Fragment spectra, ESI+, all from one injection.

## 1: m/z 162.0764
strong (>30%): 116.0707 [C5H10NO2+ (loss of CH2O2)] 73.0287 [C3H5O2+ (loss of C3H7NO2)]
medium (5-30%): 144.0656 [C6H10NO3+ (loss of H2O)] 134.0811 [C5H12NO3+ (loss of CO)] 162.0762 [C6H12NO4+ precursor] 70.0655 [C4H8N+ (loss of C2H4O4)] 72.0447 [C3H6NO+ (loss of C3H6O3)] 85.0286 [C4H5O2+ (loss of C2H7NO2)] 117.0741 88.0758 [C4H10NO+ (loss of C2H2O3)] 126.0551 [C6H8NO2+ (loss of 2 H2O)] 96.0445 [C5H6NO+ (loss of CH6O3)] 74.0603 [C3H8NO+ (loss of C3H4O3)] 99.0441 [C5H7O2+ (loss of CH5NO2)]
Annotation: The ion is C6H12NO4+. Elutes at 4.0 min.

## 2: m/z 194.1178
strong (>30%): 194.1177 [C11H16NO2+ precursor] 135.0441 [C8H7O2+ (loss of C3H9N)]
medium (5-30%): 89.0598 58.0657 [C3H8N+] 135.1170 [C10H15+ (loss of CHNO2)]
weak (<5%): 59.0496 [C3H7O+] 126.9721 149.9612 176.0709 107.0856 [C8H11+ (loss of C3H5NO2)] 125.9645 70.0948 63.9339 93.0267
Annotation: The ion is C11H16NO2+. Elutes at 4.1 min.
Structure candidates, most likely first: (3-carboxyphenyl)methyl-trimethylazanium, C[N+](C)(C)Cc1cccc(C(=O)O)c1 as [M]+ 22%; (4-carboxyphenyl)methyl-trimethylazanium, C[N+](C)(C)Cc1ccc(C(=O)O)cc1 as [M]+ 17%; 1,3-Benzodioxolylbutanamine, CCC(N)Cc1ccc2c(c1)OCO2 as [M+H]+ 11%; C[N+](C)(C)CC(=O)c1ccc(O)cc1 as [M]+ (in silico) 3%; other 47%

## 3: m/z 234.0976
strong (>30%): 73.0287 [C3H5O2+] 188.0921 [C8H14NO4+ (loss of CH2O2)]
medium (5-30%): 217.1075 217.0975 234.0972 [C9H16NO6+ precursor] 155.0704 [C8H11O3+ (loss of CH5NO3)] 81.0338 [C5H5O+] 111.0441 [C6H7O2+] 138.0549 [C7H8NO2+ (loss of C2H8O4)] 218.1095 95.0855 [C7H11+] 173.0813 [C8H13O4+ (loss of CH3NO2)] 82.9796 143.9738
Annotation: The ion is C9H16NO6+. Elutes at 4.1 min.
Structure candidates for C9H15NO6 [M+H]+, most likely first: 2-[bis(2-formyloxyethyl)amino]ethyl formate, O=COCCN(CCOC=O)CCOC=O 17%; 2-[(1-carboxy-2-methylpropyl)amino]butanedioic acid, CC(C)C(NC(CC(=O)O)C(=O)O)C(=O)O 4%; 2-[[(1S)-1-carboxyethyl]amino]hexanedioic acid, CC(NC(CCCC(=O)O)C(=O)O)C(=O)O 3%; other 76%

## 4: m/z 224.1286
strong (>30%): 224.1283 [C12H18NO3+ precursor] 165.0548 [C9H9O3+ (loss of C3H9N)] 93.0700 [C7H9+]
medium (5-30%): 121.0650 [C8H9O+] 155.9748 200.9725 79.0545 [C6H7+] 141.9589 58.0657 [C3H8N+] 177.9565 113.9639 60.0813 [C3H10N+] 149.0235 156.9829
Annotation: The ion is C12H18NO3+. Elutes at 4.2 min.

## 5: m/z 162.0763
strong (>30%): 116.0707 [C5H10NO2+ (loss of CH2O2)] 73.0288 [C3H5O2+ (loss of C3H7NO2)]
medium (5-30%): 144.0657 [C6H10NO3+ (loss of H2O)] 134.0813 [C5H12NO3+ (loss of CO)] 162.0764 [C6H12NO4+ precursor] 70.0655 [C4H8N+ (loss of C2H4O4)] 72.0448 [C3H6NO+ (loss of C3H6O3)] 85.0287 [C4H5O2+ (loss of C2H7NO2)] 117.0742 88.0758 [C4H10NO+ (loss of C2H2O3)] 96.0446 [C5H6NO+ (loss of CH6O3)]
weak (<5%): 60.0449 [C2H6NO+] 57.0704 [C4H9+] 98.0600 [C5H8NO+ (loss of CH2O2 + H2O)]
Annotation: The ion is C6H12NO4+. Elutes at 4.2 min.

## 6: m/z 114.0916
strong (>30%): 114.0915 [C6H12NO+ precursor]
medium (5-30%): 72.0811 [C4H10N+ (loss of C2H2O)] 96.0809 [C6H10N+ (loss of H2O)] 70.0655 [C4H8N+ (loss of C2H4O)] 86.0602 [C4H8NO+ (loss of C2H4)] 72.9375 69.0703 [C5H9+ (loss of CH3NO)]
weak (<5%): 74.0968 71.0294 55.0548 [C4H7+ (loss of C2H5NO)] 96.0445 79.0544 [C6H7+ (loss of H2O + NH3)] 68.0499 [C4H6N+ (loss of C2H6O)] 97.0649 [C6H9O+ (loss of NH3)]
Annotation: The ion is C6H12NO+. Elutes at 4.2 min.

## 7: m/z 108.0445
strong (>30%): 108.0444 [C6H6NO+ precursor] 80.0497 [C5H6N+ (loss of CO)] 81.0337 [C5H5O+ (loss of HCN)]
medium (5-30%): 53.0392 [C4H5+ (loss of C2HNO)] 105.0034 82.0654 87.0042 96.0445 81.0530 100.0244 68.0135 [C3H2NO+ (loss of C3H4)] 55.0184 [C3H3O+ (loss of C3H3N)]
weak (<5%): 86.0067 67.0546
Annotation: The ion is C6H6NO+. Elutes at 4.3 min.
Structure candidates, most likely first: 3-amino-4-hydroxycyclohexa-2,5-dien-1-one, NC1=CC(=O)C=CC1O as [M+H-H2O]+ 18%; Pyridine-3-carbaldehyde, O=Cc1cccnc1 as [M+H]+ 5%; other 77%

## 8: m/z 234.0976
strong (>30%): 73.0288 [C3H5O2+] 188.0918 [C8H14NO4+ (loss of CH2O2)] 217.1075
medium (5-30%): 234.0972 [C9H16NO6+ precursor] 173.0809 [C8H13O4+ (loss of CH3NO2)] 81.0336 [C5H5O+] 215.0818 217.0979 155.0704 [C8H11O3+ (loss of CH5NO3)] 101.0597 [C5H9O2+] 98.9190 189.1268 129.0548 [C6H9O3+]
weak (<5%): 111.0445 [C6H7O2+]
Annotation: The ion is C9H16NO6+. Elutes at 4.3 min.
Structure candidates for C9H15NO6 [M+H]+, most likely first: 2-[bis(2-formyloxyethyl)amino]ethyl formate, O=COCCN(CCOC=O)CCOC=O 17%; 2-[(1-carboxy-2-methylpropyl)amino]butanedioic acid, CC(C)C(NC(CC(=O)O)C(=O)O)C(=O)O 4%; 2-[[(1S)-1-carboxyethyl]amino]hexanedioic acid, CC(NC(CCCC(=O)O)C(=O)O)C(=O)O 3%; other 76%

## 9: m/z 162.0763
strong (>30%): 116.0707 [C5H10NO2+ (loss of CH2O2)] 73.0288 [C3H5O2+ (loss of C3H7NO2)]
medium (5-30%): 144.0656 [C6H10NO3+ (loss of H2O)] 134.0814 [C5H12NO3+ (loss of CO)] 162.0762 [C6H12NO4+ precursor] 70.0655 [C4H8N+ (loss of C2H4O4)] 85.0286 [C4H5O2+ (loss of C2H7NO2)] 117.0741 61.0289 [C2H5O2+] 72.0448 [C3H6NO+ (loss of C3H6O3)] 74.0604 [C3H8NO+ (loss of C3H4O3)] 98.0601 [C5H8NO+ (loss of CH2O2 + H2O)] 60.0449 [C2H6NO+] 84.9599
Annotation: The ion is C6H12NO4+. Elutes at 4.4 min.

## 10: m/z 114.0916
strong (>30%): 114.0915 [C6H12NO+ precursor]
medium (5-30%): 72.0811 [C4H10N+ (loss of C2H2O)] 96.0808 [C6H10N+ (loss of H2O)] 70.0655 [C4H8N+ (loss of C2H4O)] 86.0602 [C4H8NO+ (loss of C2H4)] 74.0967 71.0294 72.9375
weak (<5%): 69.0702 [C5H9+ (loss of CH3NO)] 58.0656 [C3H8N+ (loss of C3H4O)] 55.0548 [C4H7+ (loss of C2H5NO)] 69.0452 98.0965 72.0447 [C3H6NO+ (loss of C3H6)]
Annotation: The ion is C6H12NO+. Elutes at 4.4 min.

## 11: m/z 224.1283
strong (>30%): 224.1284 [C12H18NO3+ precursor] 165.0548 [C9H9O3+ (loss of C3H9N)] 93.0700 [C7H9+]
medium (5-30%): 121.0650 [C8H9O+] 58.0657 [C3H8N+] 155.9748 113.9638 141.9588 200.9724 79.0545 [C6H7+] 119.0491 [C8H7O+] 137.9645 177.9567 91.0544 [C7H7+]
Annotation: The ion is C12H18NO3+. Elutes at 4.4 min.

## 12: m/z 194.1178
strong (>30%): 194.1177 [C11H16NO2+ precursor] 135.0441 [C8H7O2+ (loss of C3H9N)]
medium (5-30%): 166.0864 [C9H12NO2+ (loss of C2H4)] 58.0657 [C3H8N+] 89.0599 179.0941 [C10H13NO2+•]
weak (<5%): 151.0630 [C8H9NO2+•] 172.9774 135.1168 [C10H15+ (loss of CHNO2)] 130.0170 149.0962 [C10H13O+ (loss of CH3NO)] 138.0664 83.9299 133.0861
Annotation: The ion is C11H16NO2+. Elutes at 4.5 min.
Structure candidates, most likely first: C[N+](C)(C)CC(=O)c1ccc(O)cc1 as [M]+ (in silico) 5%; (4-carboxyphenyl)methyl-trimethylazanium, C[N+](C)(C)Cc1ccc(C(=O)O)cc1 as [M]+ 4%; Ethyl 4-(dimethylamino)benzoate, CCOC(=O)c1ccc(N(C)C)cc1 as [M+H]+ 4%; other 87%

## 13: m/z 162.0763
strong (>30%): 116.0707 [C5H10NO2+ (loss of CH2O2)] 73.0287 [C3H5O2+ (loss of C3H7NO2)]
medium (5-30%): 144.0656 [C6H10NO3+ (loss of H2O)] 162.0762 [C6H12NO4+ precursor] 134.0812 [C5H12NO3+ (loss of CO)] 72.0448 [C3H6NO+ (loss of C3H6O3)] 70.0655 [C4H8N+ (loss of C2H4O4)] 85.0286 [C4H5O2+ (loss of C2H7NO2)] 98.0602 [C5H8NO+ (loss of CH2O2 + H2O)] 96.0444 [C5H6NO+ (loss of CH6O3)] 74.0603 [C3H8NO+ (loss of C3H4O3)] 89.0597 [C4H9O2+ (loss of C2H3NO2)] 105.0336 117.0740
Annotation: The ion is C6H12NO4+. Elutes at 4.6 min.

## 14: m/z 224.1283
strong (>30%): 224.1283 [C12H18NO3+ precursor]
medium (5-30%): 165.0547 [C9H9O3+ (loss of C3H9N)] 93.0699 [C7H9+] 121.0649 [C8H9O+] 155.9750 58.0656 [C3H8N+] 141.9586 113.9638 79.0544 [C6H7+] 200.9723 91.0543 [C7H7+] 60.0813 [C3H10N+]
weak (<5%): 159.9695 109.1012 [C8H13+]
Annotation: The ion is C12H18NO3+. Elutes at 4.7 min.

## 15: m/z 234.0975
strong (>30%): 73.0287 [C3H5O2+] 188.0918 [C8H14NO4+ (loss of CH2O2)]
medium (5-30%): 234.0977 [C9H16NO6+ precursor] 217.1070 111.0441 [C6H7O2+] 189.1271 155.0704 [C8H11O3+ (loss of CH5NO3)] 98.9188 138.0549 [C7H8NO2+ (loss of C2H8O4)] 85.0651 [C5H9O+] 217.0975
weak (<5%): 215.0820 173.0811 [C8H13O4+ (loss of CH3NO2)] 99.9290
Annotation: The ion is C9H16NO6+. Elutes at 4.7 min.
Structure candidates for C9H15NO6 [M+H]+, most likely first: 2-[bis(2-formyloxyethyl)amino]ethyl formate, O=COCCN(CCOC=O)CCOC=O 17%; 2-[(1-carboxy-2-methylpropyl)amino]butanedioic acid, CC(C)C(NC(CC(=O)O)C(=O)O)C(=O)O 4%; 2-[[(1S)-1-carboxyethyl]amino]hexanedioic acid, CC(NC(CCCC(=O)O)C(=O)O)C(=O)O 3%; other 76%

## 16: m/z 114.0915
strong (>30%): 114.0915 [C6H12NO+ precursor] 72.0811 [C4H10N+ (loss of C2H2O)]
medium (5-30%): 96.0808 [C6H10N+ (loss of H2O)] 70.0655 [C4H8N+ (loss of C2H4O)] 74.0967 86.0601 [C4H8NO+ (loss of C2H4)] 71.0294 72.9375 55.0548 [C4H7+ (loss of C2H5NO)] 69.0703 [C5H9+ (loss of CH3NO)]
weak (<5%): 58.0656 [C3H8N+ (loss of C3H4O)] 79.0545 [C6H7+ (loss of H2O + NH3)] 96.0445 98.0965
Annotation: The ion is C6H12NO+. Elutes at 4.7 min.

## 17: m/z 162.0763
strong (>30%): 116.0707 [C5H10NO2+ (loss of CH2O2)] 73.0287 [C3H5O2+ (loss of C3H7NO2)]
medium (5-30%): 144.0656 [C6H10NO3+ (loss of H2O)] 162.0758 [C6H12NO4+ precursor] 134.0813 [C5H12NO3+ (loss of CO)] 72.0448 [C3H6NO+ (loss of C3H6O3)] 70.0655 [C4H8N+ (loss of C2H4O4)] 88.0758 [C4H10NO+ (loss of C2H2O3)] 60.0449 [C2H6NO+] 85.0286 [C4H5O2+ (loss of C2H7NO2)] 98.0601 [C5H8NO+ (loss of CH2O2 + H2O)] 61.0289 [C2H5O2+] 96.0444 [C5H6NO+ (loss of CH6O3)] 74.0604 [C3H8NO+ (loss of C3H4O3)]
Annotation: The ion is C6H12NO4+. Elutes at 4.7 min.

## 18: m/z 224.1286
strong (>30%): 224.1283 [C12H18NO3+ precursor] 165.0549 [C9H9O3+ (loss of C3H9N)] 93.0700 [C7H9+]
medium (5-30%): 121.0649 [C8H9O+] 58.0657 [C3H8N+] 60.0813 [C3H10N+] 200.9725 79.0545 [C6H7+] 155.9749 141.9590 159.9693 177.9565 206.0812 182.9620
Annotation: The ion is C12H18NO3+. Elutes at 4.8 min.

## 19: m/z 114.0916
strong (>30%): 114.0915 [C6H12NO+ precursor] 72.0811 [C4H10N+ (loss of C2H2O)]
medium (5-30%): 96.0808 [C6H10N+ (loss of H2O)] 70.0655 [C4H8N+ (loss of C2H4O)] 74.0968 71.0294 86.0602 [C4H8NO+ (loss of C2H4)] 69.0703 [C5H9+ (loss of CH3NO)]
weak (<5%): 98.0966 55.0548 [C4H7+ (loss of C2H5NO)] 97.0649 [C6H9O+ (loss of NH3)] 68.0498 [C4H6N+ (loss of C2H6O)] 79.0544 [C6H7+ (loss of H2O + NH3)] 58.0656 [C3H8N+ (loss of C3H4O)]
Annotation: The ion is C6H12NO+. Elutes at 4.9 min.

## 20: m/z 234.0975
strong (>30%): 73.0288 [C3H5O2+] 188.0919 [C8H14NO4+ (loss of CH2O2)]
medium (5-30%): 234.0969 [C9H16NO6+ precursor] 217.1075 89.0598 [C4H9O2+] 217.0980 81.0337 [C5H5O+] 111.0441 [C6H7O2+] 173.0813 [C8H13O4+ (loss of CH3NO2)]
weak (<5%): 175.1122 199.0966 171.1920 79.0515 74.0319
Annotation: The ion is C9H16NO6+. Elutes at 4.9 min.
Structure candidates for C9H15NO6 [M+H]+, most likely first: 2-[bis(2-formyloxyethyl)amino]ethyl formate, O=COCCN(CCOC=O)CCOC=O 17%; 2-[(1-carboxy-2-methylpropyl)amino]butanedioic acid, CC(C)C(NC(CC(=O)O)C(=O)O)C(=O)O 4%; 2-[[(1S)-1-carboxyethyl]amino]hexanedioic acid, CC(NC(CCCC(=O)O)C(=O)O)C(=O)O 3%; other 76%

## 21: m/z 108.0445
strong (>30%): 108.0445 [C6H6NO+ precursor] 80.0497 [C5H6N+ (loss of CO)] 81.0337 [C5H5O+ (loss of HCN)]
medium (5-30%): 53.0392 [C4H5+ (loss of C2HNO)] 82.0653 81.0531 105.0034 55.0184 [C3H3O+ (loss of C3H3N)] 68.0135 [C3H2NO+ (loss of C3H4)]
weak (<5%): 86.9194 96.0445 67.0547 87.0043 86.9928
Annotation: The ion is C6H6NO+. Elutes at 4.9 min.
Structure candidates, most likely first: 3-amino-4-hydroxycyclohexa-2,5-dien-1-one, NC1=CC(=O)C=CC1O as [M+H-H2O]+ 18%; Pyridine-3-carbaldehyde, O=Cc1cccnc1 as [M+H]+ 5%; other 77%

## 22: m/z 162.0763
strong (>30%): 116.0707 [C5H10NO2+ (loss of CH2O2)] 73.0288 [C3H5O2+ (loss of C3H7NO2)]
medium (5-30%): 144.0657 [C6H10NO3+ (loss of H2O)] 70.0655 [C4H8N+ (loss of C2H4O4)] 134.0813 [C5H12NO3+ (loss of CO)] 72.0447 [C3H6NO+ (loss of C3H6O3)] 162.0760 [C6H12NO4+ precursor] 88.0757 [C4H10NO+ (loss of C2H2O3)] 117.0741 96.0444 [C5H6NO+ (loss of CH6O3)] 60.0449 [C2H6NO+] 97.0287 [C5H5O2+ (loss of CH7NO2)] 85.0286 [C4H5O2+ (loss of C2H7NO2)] 74.0603 [C3H8NO+ (loss of C3H4O3)]
Annotation: The ion is C6H12NO4+. Elutes at 4.9 min.

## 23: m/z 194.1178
strong (>30%): 194.1177 [C11H16NO2+ precursor] 135.0442 [C8H7O2+ (loss of C3H9N)]
medium (5-30%): 58.0657 [C3H8N+] 89.0599 135.1169 [C10H15+ (loss of CHNO2)] 59.0496 [C3H7O+]
weak (<5%): 136.0475 93.0701 [C7H9+] 133.0861 149.0600 [C9H9O2+ (loss of C2H7N)] 131.9511 126.9721 172.9776 156.0289
Annotation: The ion is C11H16NO2+. Elutes at 5.0 min.
Structure candidates for C11H16NO2 [M]+, most likely first: (4-carboxyphenyl)methyl-trimethylazanium, C[N+](C)(C)Cc1ccc(C(=O)O)cc1 15%; other 85%

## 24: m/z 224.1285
strong (>30%): 224.1283 [C12H18NO3+ precursor] 165.0548 [C9H9O3+ (loss of C3H9N)] 93.0701 [C7H9+]
medium (5-30%): 121.0649 [C8H9O+] 141.9589 58.0656 [C3H8N+] 113.9638 155.9748 79.0545 [C6H7+] 200.9727 177.9566 161.9698 60.0813 [C3H10N+] 122.0680
Annotation: The ion is C12H18NO3+. Elutes at 5.0 min.

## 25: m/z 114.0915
strong (>30%): 114.0915 [C6H12NO+ precursor] 72.0812 [C4H10N+ (loss of C2H2O)]
medium (5-30%): 74.0968 70.0656 [C4H8N+ (loss of C2H4O)] 96.0809 [C6H10N+ (loss of H2O)] 71.0295 86.0602 [C4H8NO+ (loss of C2H4)] 55.0548 [C4H7+ (loss of C2H5NO)]
weak (<5%): 79.0545 [C6H7+ (loss of H2O + NH3)] 98.0966 69.0702 [C5H9+ (loss of CH3NO)] 97.0650 [C6H9O+ (loss of NH3)] 58.0657 [C3H8N+ (loss of C3H4O)] 97.0845
Annotation: The ion is C6H12NO+. Elutes at 5.1 min.

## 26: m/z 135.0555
strong (>30%): 135.0554 [C7H7N2O+ precursor] 107.0605 [C6H7N2+ (loss of CO)]
medium (5-30%): 80.0497 [C5H6N+ (loss of C2HNO)]
weak (<5%): 108.0812 112.0397 65.9120
Annotation: Ion C7H7N2O+, likely [M+H]+ of C7H6N2O; structure open. Elutes at 5.1 min.
Structure candidates for C7H6N2O [M+H]+, most likely first: 3-(1-methylimidazol-4-yl)prop-2-ynal, Cn1cnc(C#CC=O)c1 37%; 2H-imidazo[1,2-a]pyridin-3-one, O=C1CN=C2C=CC=CN12 6%; other 57%

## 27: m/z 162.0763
strong (>30%): 116.0708 [C5H10NO2+ (loss of CH2O2)] 73.0288 [C3H5O2+ (loss of C3H7NO2)]
medium (5-30%): 144.0658 [C6H10NO3+ (loss of H2O)] 162.0763 [C6H12NO4+ precursor] 70.0655 [C4H8N+ (loss of C2H4O4)] 60.0449 [C2H6NO+] 96.0446 [C5H6NO+ (loss of CH6O3)] 117.0741 88.0760 [C4H10NO+ (loss of C2H2O3)] 134.0813 [C5H12NO3+ (loss of CO)] 72.0447 [C3H6NO+ (loss of C3H6O3)] 61.0289 [C2H5O2+]
weak (<5%): 98.0600 [C5H8NO+ (loss of CH2O2 + H2O)] 89.0599 [C4H9O2+ (loss of C2H3NO2)]
Annotation: The ion is C6H12NO4+. Elutes at 5.1 min.

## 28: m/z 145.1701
strong (>30%): 100.1122 [C6H14N+ (loss of C2H7N)] 121.9663
medium (5-30%): 123.9645 103.9557 101.1155 62.9295 100.0758 72.0811 [C4H10N+ (loss of C4H11N)] 118.9674
weak (<5%): 84.9599 55.0548 99.0442 58.0657
Annotation: Ion C8H21N2+, likely [M+H]+ of C8H20N2; structure open. Likely class: Organonitrogen compounds. Elutes at 5.2 min.
Structure candidates for C8H20N2 [M+H]+, most likely first: N,N'-diethylbutane-1,4-diamine, CCNCCCCNCC 32%; other 68%

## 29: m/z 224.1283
strong (>30%): 224.1283 [C12H18NO3+ precursor] 165.0548 [C9H9O3+ (loss of C3H9N)] 93.0700 [C7H9+]
medium (5-30%): 121.0649 [C8H9O+] 200.9726 155.9748 58.0656 [C3H8N+] 79.0545 [C6H7+] 141.9585 113.9637 161.9698 137.9643 177.9565 166.0583
Annotation: The ion is C12H18NO3+. Elutes at 5.2 min.

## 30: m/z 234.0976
strong (>30%): 73.0288 [C3H5O2+] 188.0918 [C8H14NO4+ (loss of CH2O2)]
medium (5-30%): 179.1065 234.0972 [C9H16NO6+ precursor] 57.0704 [C4H9+] 217.1073 215.0821 173.0811 [C8H13O4+ (loss of CH3NO2)] 111.0440 [C6H7O2+] 189.0949
weak (<5%): 101.0599 [C5H9O2+] 83.0494 [C5H7O+] 151.0330 138.0547 [C7H8NO2+ (loss of C2H8O4)]
Annotation: The ion is C9H16NO6+. Elutes at 5.2 min.
Structure candidates for C9H15NO6 [M+H]+, most likely first: 2-[bis(2-formyloxyethyl)amino]ethyl formate, O=COCCN(CCOC=O)CCOC=O 16%; 2-[(1-carboxy-2-methylpropyl)amino]butanedioic acid, CC(C)C(NC(CC(=O)O)C(=O)O)C(=O)O 4%; 2-[[(1S)-1-carboxyethyl]amino]hexanedioic acid, CC(NC(CCCC(=O)O)C(=O)O)C(=O)O 3%; other 77%

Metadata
Sample origin: Homo sapiens
Mass spectrometer: Q Exactive
Study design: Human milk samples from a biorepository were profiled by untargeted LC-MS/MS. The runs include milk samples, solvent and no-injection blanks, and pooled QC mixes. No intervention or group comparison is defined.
Material: human milk
MassIVE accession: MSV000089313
